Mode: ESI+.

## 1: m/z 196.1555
137.107:100[C8H13N2+] 196.156:39[C9H18N5+ (precursor)] 179.129:33[C9H15N4+] 84.081:25[C5H10N+] 86.097:16[C5H12N+] 70.065:11[C4H8N+] 84.045:10 109.076:9[C6H9N2+] 87.044:9 138.111:8
Annotation: Composition C9H18N5+; not identified further. (p = 0.93). Eluted at 0.3 min.
Candidates for C9H17N5 [M+H]+, with the chance of each: 2-[4-(5-methyl-1H-imidazol-4-yl)butyl]guanidine, Cc1[nH]cnc1CCCCN=C(N)N (15%) | N=C(N)NCCCCCc1cnc[nH]1 (in silico) (12%) | not listed (73%)

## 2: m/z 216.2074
128.107:100[C7H14NO+] 72.081:82[C4H10N+] 216.207:54[C11H26N3O+ (precursor)] 199.181:41[C11H23N2O+] 84.960:35 145.134:16[C7H17N2O+] 84.081:14[C5H10N+] 129.102:12[C6H13N2O+] 170.030:11 95.060:10[C5H7N2+]
Annotation: Likely formula C11H25N3O ([M+H]+, ion C11H26N3O+). Likely class: Carboximidic acids and derivatives. (p = 0.97). Eluted at 0.3 min.

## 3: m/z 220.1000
220.100:100[C9H18NO3S+ (precursor)] 86.097:36[C5H12N+] 74.060:25[C3H8NO+] 56.050:20[C3H6N+] 101.060:16[C5H9O2+] 104.053:14[C4H10NS+] 202.090:14[C9H16NO2S+] 72.081:11[C4H10N+] 61.011:10[C2H5S+] 136.076:9[C8H10NO+]
Annotation: Ion formula probably C9H18NO3S+. (p = 0.69). Eluted at 0.4 min.

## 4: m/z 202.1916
84.081:100[C5H10N+] 72.081:97[C4H10N+] 114.091:90[C6H12NO+] 202.192:65[C10H24N3O+ (precursor)] 130.086:53 129.102:50[C6H13N2O+] 185.165:49[C10H21N2O+] 84.960:36 70.066:30[C4H8N+] 128.107:21[C7H14NO+]
Annotation: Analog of N1-Acetylspermidine (CC(=O)NCCCNCCCCN); mass difference +14.0157, +CH2. Formula C10H23N3O, [M+H]+. The link is tentative. Eluted at 0.3 min.

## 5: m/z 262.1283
244.118:100[C11H18NO5+] 101.060:20[C5H9O2+] 84.081:18[C5H10N+] 245.122:15 144.066:15[C6H10NO3+] 130.086:13[C6H12NO2+] 244.072:12 226.107:11[C11H16NO4+] 129.102:7 262.130:7[C11H20NO6+ (precursor)]
Annotation: Composition C11H20NO6+; not identified further. (p = 1.00). Eluted at 0.3 min.

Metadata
Species: Rattus norvegicus
Acquired on: Q Exactive
Preparation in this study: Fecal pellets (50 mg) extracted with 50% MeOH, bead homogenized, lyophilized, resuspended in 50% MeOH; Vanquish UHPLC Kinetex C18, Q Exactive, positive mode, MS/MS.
This injection: material: feces
Title: ONR RatStudy
